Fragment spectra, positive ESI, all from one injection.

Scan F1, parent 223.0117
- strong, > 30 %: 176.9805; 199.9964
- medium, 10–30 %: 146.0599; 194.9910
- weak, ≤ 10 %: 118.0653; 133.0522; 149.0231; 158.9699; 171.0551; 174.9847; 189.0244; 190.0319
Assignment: No confident match or formula. tR 6.5 min.

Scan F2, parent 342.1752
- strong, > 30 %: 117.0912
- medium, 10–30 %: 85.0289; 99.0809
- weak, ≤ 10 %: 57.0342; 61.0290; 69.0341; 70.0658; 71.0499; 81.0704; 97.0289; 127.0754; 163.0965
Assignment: Ion C13H28NO9+, likely [M+NH4]+ of C13H24O9; structure open. Class: Fatty Acyls. Estimated probability 0.99. tR 6.7 min.
Assigned peaks: 57.0342: C3H5O+; 69.0341: C4H5O+; 81.0704: C6H9+; 85.0289: C4H5O2+; 97.0289: C5H5O2+; 99.0809: C6H11O+; 117.0912: C6H13O2+; 127.0754: C7H11O2+

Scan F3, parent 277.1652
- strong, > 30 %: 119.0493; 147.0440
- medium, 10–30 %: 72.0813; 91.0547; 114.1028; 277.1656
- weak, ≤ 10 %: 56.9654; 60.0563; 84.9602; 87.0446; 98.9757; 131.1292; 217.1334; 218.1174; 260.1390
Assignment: Neutral formula C14H20N4O2 ([M+H]+); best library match Coumaroyl agmatine, SMILES NC(N)=NCCCCNC(=O)C=Cc1ccc(O)cc1. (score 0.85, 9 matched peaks). tR 6.7 min.
Assigned peaks: 72.0813: C4H10N+; 91.0547: C7H7+ benzyl/tropylium; 114.1028: C5H12N3+ from *CCCCN=C(N)N; 119.0493: C8H7O+ from *C=Cc1ccc(O)cc1; 131.1292: C5H15N4+ from *NCCCCN=C(N)N; 147.0440: C9H7O2+ coumaroyl acylium; 217.1334: C13H17N2O+; 218.1174: C13H16NO2+ from *CCCCNC(=O)C=Cc1ccc(O)cc1; 277.1656: C14H21N4O2+ (precursor)

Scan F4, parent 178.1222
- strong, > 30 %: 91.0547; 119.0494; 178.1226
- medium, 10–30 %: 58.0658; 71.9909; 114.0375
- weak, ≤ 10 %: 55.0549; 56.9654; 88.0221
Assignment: Composition C11H16NO+; not identified further. Estimated probability 1.00. tR 6.9 min.
Assigned peaks: 55.0549: C4H7+; 58.0658: C3H8N+; 91.0547: C7H7+; 119.0494: C8H7O+; 178.1226: C11H16NO+ (precursor)
Chance of each structure for C11H16NO [M]+: trimethyl-(2-oxo-1-phenylethyl)azanium, C[N+](C)(C)C(C=O)c1ccccc1: 0.09; (4-formylphenyl)methyl-trimethylazanium, C[N+](C)(C)Cc1ccc(C=O)cc1: 0.09; trimethyl(phenacyl)azanium, C[N+](C)(C)CC(=O)c1ccccc1: 0.07; something else: 0.75

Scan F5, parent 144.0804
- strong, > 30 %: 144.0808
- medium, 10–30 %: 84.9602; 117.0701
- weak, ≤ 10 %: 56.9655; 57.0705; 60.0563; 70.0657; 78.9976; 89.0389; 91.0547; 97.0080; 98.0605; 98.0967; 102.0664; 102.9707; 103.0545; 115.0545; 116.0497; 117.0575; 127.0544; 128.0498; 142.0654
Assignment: Composition C10H10N+; not identified further. Class: Indoles and derivatives. Estimated probability 1.00. tR 6.9 min.
Assigned peaks: 89.0389: C7H5+; 91.0547: C7H7+; 103.0545: C8H7+; 115.0545: C9H7+; 116.0497: C8H6N+; 117.0575: C8H7N+•; 117.0701: C9H9+; 127.0544: C10H7+; 128.0498: C9H6N+; 144.0808: C10H10N+ (precursor)

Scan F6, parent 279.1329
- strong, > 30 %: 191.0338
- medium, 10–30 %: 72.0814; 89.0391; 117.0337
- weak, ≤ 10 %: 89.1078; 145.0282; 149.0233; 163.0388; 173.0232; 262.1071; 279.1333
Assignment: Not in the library, but it fragments like Caffeoyl putrescin (NCCCCNC(=O)C=Cc1ccc(O)c(O)c1) offset by +27.9949 = +CO. Ion C14H19N2O4+, neutral C14H18N2O4. The link is tentative. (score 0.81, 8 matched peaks). tR 6.9 min.
Assigned peaks: 72.0814: C4H10N+; 89.0391: C7H5+; 89.1078: C4H13N2+; 117.0337: C8H5O+; 145.0282: C9H5O2+; 163.0388: C9H7O3+; 191.0338: C10H7O4+; 279.1333: C14H19N2O4+ (precursor)

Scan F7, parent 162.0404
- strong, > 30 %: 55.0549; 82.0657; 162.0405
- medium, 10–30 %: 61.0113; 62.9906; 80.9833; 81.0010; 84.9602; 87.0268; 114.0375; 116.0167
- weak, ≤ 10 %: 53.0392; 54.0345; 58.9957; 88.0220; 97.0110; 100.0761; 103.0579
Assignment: Ion C6H12NS2+, likely [M+H]+ of C6H11NS2; structure open. Estimated probability 0.96. tR 6.9 min.
Assigned peaks: 54.0345: C3H4N+; 55.0549: C4H7+; 58.9957: C2H3S+; 61.0113: C2H5S+; 80.9833: CH5S2+; 82.0657: C5H8N+; 87.0268: C4H7S+; 88.0220: C3H6NS+; 97.0110: C5H5S+; 103.0579: C5H11S+; 114.0375: C5H8NS+; 162.0405: C6H12NS2+ (precursor)
Chance of each structure for C6H11NS2 [M+H]+: 5-(methyldisulfanyl)pentanenitrile, CSSCCCCC#N: 0.17; 4-(Methylthio)butyl thiocyanate, CSCCCCSC#N: 0.03; something else: 0.80

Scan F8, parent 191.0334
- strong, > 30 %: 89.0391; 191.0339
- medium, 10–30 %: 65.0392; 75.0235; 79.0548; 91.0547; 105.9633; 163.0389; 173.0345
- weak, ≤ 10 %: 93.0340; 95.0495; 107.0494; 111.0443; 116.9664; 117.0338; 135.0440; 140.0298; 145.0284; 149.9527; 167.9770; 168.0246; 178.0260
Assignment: Composition C10H7O4+; not identified further. Estimated probability 1.00. tR 6.9 min.
Assigned peaks: 89.0391: C7H5+; 91.0547: C7H7+; 93.0340: C6H5O+; 107.0494: C7H7O+; 117.0338: C8H5O+; 135.0440: C8H7O2+; 145.0284: C9H5O2+; 163.0389: C9H7O3+; 178.0260: C9H6O4+•; 191.0339: C10H7O4+ (precursor)

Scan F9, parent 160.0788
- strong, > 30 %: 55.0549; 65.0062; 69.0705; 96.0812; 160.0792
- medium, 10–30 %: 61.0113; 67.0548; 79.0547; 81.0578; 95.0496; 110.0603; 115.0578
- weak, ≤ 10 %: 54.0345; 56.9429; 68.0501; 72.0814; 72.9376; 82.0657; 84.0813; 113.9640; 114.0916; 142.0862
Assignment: Composition C7H14NOS+; not identified further. Estimated probability 0.98. tR 7.0 min.
Assigned peaks: 54.0345: C3H4N+; 55.0549: C4H7+; 61.0113: C2H5S+; 65.0062: CH5OS+; 67.0548: C5H7+; 68.0501: C4H6N+; 69.0705: C5H9+; 72.0814: C4H10N+; 79.0547: C6H7+; 82.0657: C5H8N+; 84.0813: C5H10N+; 95.0496: C6H7O+; 96.0812: C6H10N+; 110.0603: C6H8NO+; 114.0916: C6H12NO+; 115.0578: C6H11S+; 160.0792: C7H14NOS+ (precursor)

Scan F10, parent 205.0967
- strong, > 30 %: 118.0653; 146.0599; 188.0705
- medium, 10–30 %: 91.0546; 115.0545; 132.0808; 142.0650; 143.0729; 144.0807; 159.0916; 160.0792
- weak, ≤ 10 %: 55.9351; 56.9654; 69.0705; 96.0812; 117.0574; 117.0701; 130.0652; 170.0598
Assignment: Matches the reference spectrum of Tryptophan. Formula C11H12N2O2, ion [M+H]+, structure NC(Cc1c[nH]c2ccccc12)C(=O)O. Compound class: Organoheterocyclic compounds > Indoles and derivatives. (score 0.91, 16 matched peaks). tR 7.0 min.
Assigned peaks: 91.0546: C7H7+; 115.0545: C9H7+; 117.0701: C9H9+; 118.0653: C8H8N+ from *c1c[nH]c2ccccc12; 130.0652: C9H8N+ indolylmethyl (quinolinium); 132.0808: C9H10N+ from *Cc1c[nH]c2ccccc12; 142.0650: C10H8N+; 143.0729: C10H9N+•; 144.0807: C10H10N+; 146.0599: C9H8NO+; 159.0916: C10H11N2+ tryptophan immonium; 170.0598: C11H8NO+; 188.0705: C11H10NO2+

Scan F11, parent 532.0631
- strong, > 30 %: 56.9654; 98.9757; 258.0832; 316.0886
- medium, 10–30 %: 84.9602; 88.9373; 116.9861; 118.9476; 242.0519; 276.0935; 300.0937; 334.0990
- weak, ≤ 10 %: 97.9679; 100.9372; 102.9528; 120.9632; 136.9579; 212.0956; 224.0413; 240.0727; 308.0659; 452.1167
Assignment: No annotation. tR 7.1 min.

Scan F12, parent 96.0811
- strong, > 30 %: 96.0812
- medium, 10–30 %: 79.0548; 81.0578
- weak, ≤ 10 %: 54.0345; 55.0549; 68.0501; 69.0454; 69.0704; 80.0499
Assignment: Composition C6H10N+; not identified further. Estimated probability 0.92. tR 7.1 min.
Assigned peaks: 54.0345: C3H4N+; 55.0549: C4H7+; 68.0501: C4H6N+; 69.0704: C5H9+; 79.0548: C6H7+; 80.0499: C5H6N+; 96.0812: C6H10N+ (precursor)

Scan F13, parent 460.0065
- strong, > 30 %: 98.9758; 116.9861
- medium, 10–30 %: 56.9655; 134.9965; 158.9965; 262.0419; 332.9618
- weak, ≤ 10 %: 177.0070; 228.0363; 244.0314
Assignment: Unknown. tR 7.1 min.

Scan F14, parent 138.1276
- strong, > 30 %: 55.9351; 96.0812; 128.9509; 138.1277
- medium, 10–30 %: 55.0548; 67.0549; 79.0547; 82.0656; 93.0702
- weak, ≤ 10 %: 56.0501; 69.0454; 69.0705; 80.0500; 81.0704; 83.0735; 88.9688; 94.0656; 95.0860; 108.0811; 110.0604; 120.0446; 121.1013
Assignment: Composition C9H16N+; not identified further. Possibly formed in the source. Estimated probability 0.98. tR 7.1 min.
Assigned peaks: 55.0548: C4H7+; 67.0549: C5H7+; 69.0705: C5H9+; 79.0547: C6H7+; 80.0500: C5H6N+; 81.0704: C6H9+; 82.0656: C5H8N+; 93.0702: C7H9+; 94.0656: C6H8N+; 95.0860: C7H11+; 96.0812: C6H10N+; 108.0811: C7H10N+; 121.1013: C9H13+; 138.1277: C9H16N+ (precursor)

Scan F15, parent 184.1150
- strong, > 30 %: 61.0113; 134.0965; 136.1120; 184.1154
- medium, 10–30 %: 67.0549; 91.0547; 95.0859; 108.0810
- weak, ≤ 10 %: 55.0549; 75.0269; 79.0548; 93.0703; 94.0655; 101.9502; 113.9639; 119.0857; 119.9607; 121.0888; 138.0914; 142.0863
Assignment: Composition C10H18NS+; not identified further. Estimated probability 0.94. tR 7.1 min.
Assigned peaks: 55.0549: C4H7+; 61.0113: C2H5S+; 67.0549: C5H7+; 79.0548: C6H7+; 91.0547: C7H7+; 93.0703: C7H9+; 94.0655: C6H8N+; 95.0859: C7H11+; 108.0810: C7H10N+; 119.0857: C9H11+; 134.0965: C9H12N+; 136.1120: C9H14N+; 184.1154: C10H18NS+ (precursor)

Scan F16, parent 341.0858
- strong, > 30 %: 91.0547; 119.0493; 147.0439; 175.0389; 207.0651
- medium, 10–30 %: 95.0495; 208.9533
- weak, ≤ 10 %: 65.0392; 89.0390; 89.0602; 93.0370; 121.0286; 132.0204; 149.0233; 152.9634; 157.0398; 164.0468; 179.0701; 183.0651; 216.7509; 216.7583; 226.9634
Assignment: C15H16O9, seen as [M+H]+. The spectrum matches Sinapoyl malate, COc1cc(C=CC(=O)OC(CC(=O)O)C(=O)O)cc(OC)c1O (MSI level 2). Belongs to Cinnamic acids and derivatives. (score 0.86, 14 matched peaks). tR 7.2 min.
Assigned peaks: 65.0392: C5H5+; 89.0390: C7H5+; 91.0547: C7H7+ benzyl/tropylium; 119.0493: C8H7O+; 147.0439: C9H7O2+ coumaroyl acylium; 149.0233: C8H5O3+; 175.0389: C10H7O3+; 179.0701: C10H11O3+ from *C=Cc1cc(OC)c(O)c(OC)c1; 207.0651: C11H11O4+ from *C(=O)C=Cc1cc(OC)c(O)c(OC)c1

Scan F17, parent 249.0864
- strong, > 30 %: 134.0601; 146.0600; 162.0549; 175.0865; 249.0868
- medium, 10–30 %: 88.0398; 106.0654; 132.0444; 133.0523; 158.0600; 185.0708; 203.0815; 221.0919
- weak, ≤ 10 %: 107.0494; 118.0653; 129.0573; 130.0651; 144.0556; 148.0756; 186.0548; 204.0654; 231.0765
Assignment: Ion C12H13N2O4+, likely [M+H]+ of C12H12N2O4; structure open. Estimated probability 0.83. tR 7.2 min.
Assigned peaks: 88.0398: C3H6NO2+; 106.0654: C7H8N+; 107.0494: C7H7O+; 118.0653: C8H8N+; 130.0651: C9H8N+; 132.0444: C8H6NO+; 133.0523: C8H7NO+•; 134.0601: C8H8NO+; 146.0600: C9H8NO+; 148.0756: C9H10NO+; 158.0600: C10H8NO+; 162.0549: C9H8NO2+; 175.0865: C10H11N2O+; 185.0708: C11H9N2O+; 186.0548: C11H8NO2+; 203.0815: C11H11N2O2+; 204.0654: C11H10NO3+; 221.0919: C11H13N2O3+; 231.0765: C12H11N2O3+; 249.0868: C12H13N2O4+ (precursor)

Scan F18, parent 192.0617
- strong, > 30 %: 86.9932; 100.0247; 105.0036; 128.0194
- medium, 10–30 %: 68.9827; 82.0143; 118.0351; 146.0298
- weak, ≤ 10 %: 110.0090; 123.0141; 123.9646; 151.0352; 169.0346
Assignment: No confident match or formula. tR 7.2 min.

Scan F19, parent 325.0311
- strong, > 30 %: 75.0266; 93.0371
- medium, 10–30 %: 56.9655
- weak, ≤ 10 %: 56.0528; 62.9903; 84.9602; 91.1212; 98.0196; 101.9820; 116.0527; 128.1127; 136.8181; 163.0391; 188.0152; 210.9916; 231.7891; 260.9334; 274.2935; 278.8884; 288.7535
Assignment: Unknown. tR 7.2 min.

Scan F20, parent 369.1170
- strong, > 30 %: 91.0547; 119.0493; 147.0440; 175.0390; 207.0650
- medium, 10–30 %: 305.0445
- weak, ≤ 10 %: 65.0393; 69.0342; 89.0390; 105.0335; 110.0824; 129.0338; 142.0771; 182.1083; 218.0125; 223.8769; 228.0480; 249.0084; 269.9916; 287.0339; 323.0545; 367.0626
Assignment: Composition C17H21O9+; not identified further. Estimated probability 1.00. tR 7.2 min.
Assigned peaks: 65.0393: C5H5+; 69.0342: C4H5O+; 89.0390: C7H5+; 91.0547: C7H7+; 119.0493: C8H7O+; 147.0440: C9H7O2+; 175.0390: C10H7O3+; 207.0650: C11H11O4+
Chance of each structure for C17H22O10 [M+H-H2O]+: COc1cc(C=CC(=O)OC2C(O)C(O)OC(CO)C2O)cc(OC)c1O: 0.06; Sinapoylhexoside, COc1cc(C=CC(=O)OC2OC(CO)C(O)C(O)C2O)cc(OC)c1O: 0.05; COc1cc(C=CC(=O)OCC2OC(O)C(O)C(O)C2O)cc(OC)c1O: 0.04; something else: 0.85

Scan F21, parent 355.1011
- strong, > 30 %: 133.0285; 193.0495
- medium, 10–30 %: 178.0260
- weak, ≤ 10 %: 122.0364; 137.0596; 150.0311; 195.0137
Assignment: Neutral formula C16H18O9 ([M+H]+); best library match Scopolin, SMILES COc1cc2ccc(=O)oc2cc1OC1OC(CO)C(O)C(O)C1O. Ambiguous: Magnolioside (COc1cc2oc(=O)ccc2cc1OC1OC(CO)C(O)C(O)C1O) fits too. Compound class: Phenylpropanoids and polyketides / Coumarins and derivatives. tR 7.3 min.
Assigned peaks: 133.0285: C8H5O2+; 137.0596: C8H9O2+; 178.0260: C9H6O4+•; 193.0495: C10H9O4+

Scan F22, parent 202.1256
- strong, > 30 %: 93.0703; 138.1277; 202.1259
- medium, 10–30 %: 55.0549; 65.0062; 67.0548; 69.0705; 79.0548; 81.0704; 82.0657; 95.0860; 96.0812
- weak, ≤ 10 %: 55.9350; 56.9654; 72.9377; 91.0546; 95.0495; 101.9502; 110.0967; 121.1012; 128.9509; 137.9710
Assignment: Level 3: C10H19NOS | [M+H]+ | 9-methanesulfinylnonanenitrile or isomer | CS(=O)CCCCCCCCC#N. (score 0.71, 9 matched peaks). tR 7.3 min.
Assigned peaks: 79.0548: C6H7+; 81.0704: C6H9+; 82.0657: C5H8N+; 93.0703: C7H9+; 95.0860: C7H11+; 96.0812: C6H10N+; 121.1012: C9H13+; 138.1277: C9H16N+; 202.1259: C10H20NOS+ (precursor)

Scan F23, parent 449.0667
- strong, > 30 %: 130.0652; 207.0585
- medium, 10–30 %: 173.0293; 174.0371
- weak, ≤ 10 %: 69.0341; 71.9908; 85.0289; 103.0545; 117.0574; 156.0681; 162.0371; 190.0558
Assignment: C16H20N2O9S2, seen as [M+H]+. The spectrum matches Indolylmethyl glucosinolate, O=S(=O)(O)ON=C(Cc1c[nH]c2ccccc12)SC1OC(CO)C(O)C(O)C1O (MSI level 2). tR 7.4 min.
Assigned peaks: 69.0341: C4H5O+; 71.9908: C2H2NS+; 85.0289: C4H5O2+; 130.0652: C9H8N+ indolylmethyl (quinolinium); 162.0371: C9H8NS+; 173.0293: C3H9O8+; 174.0371: C10H8NS+; 207.0585: C10H11N2OS+

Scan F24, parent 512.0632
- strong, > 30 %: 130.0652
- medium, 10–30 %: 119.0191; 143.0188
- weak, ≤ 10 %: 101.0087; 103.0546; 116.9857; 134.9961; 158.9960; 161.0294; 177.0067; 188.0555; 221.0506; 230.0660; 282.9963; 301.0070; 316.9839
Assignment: No annotation. tR 7.4 min.

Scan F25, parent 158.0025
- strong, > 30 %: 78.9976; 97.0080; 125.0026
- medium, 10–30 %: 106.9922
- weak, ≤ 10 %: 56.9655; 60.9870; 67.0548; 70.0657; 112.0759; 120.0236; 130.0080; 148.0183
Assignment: Unassigned. tR 7.4 min.

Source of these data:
Organism or sample type: Arabidopsis thaliana
Acquired on: Q Exactive
Preparation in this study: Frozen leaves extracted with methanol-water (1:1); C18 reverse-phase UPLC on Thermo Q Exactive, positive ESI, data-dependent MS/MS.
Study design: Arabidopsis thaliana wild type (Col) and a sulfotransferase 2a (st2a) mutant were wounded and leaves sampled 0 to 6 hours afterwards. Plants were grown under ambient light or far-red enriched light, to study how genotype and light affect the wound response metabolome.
Material: leaves
Extract: methanol-water (1:1)
Treatment: wounding
Setting: far-red enriched light
Method: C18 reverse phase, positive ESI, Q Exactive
Time: 1 h after wounding
Genotype: sulfotransferase 2a mutant
Dataset: Athaliana WT mutant 0-6h positive mode
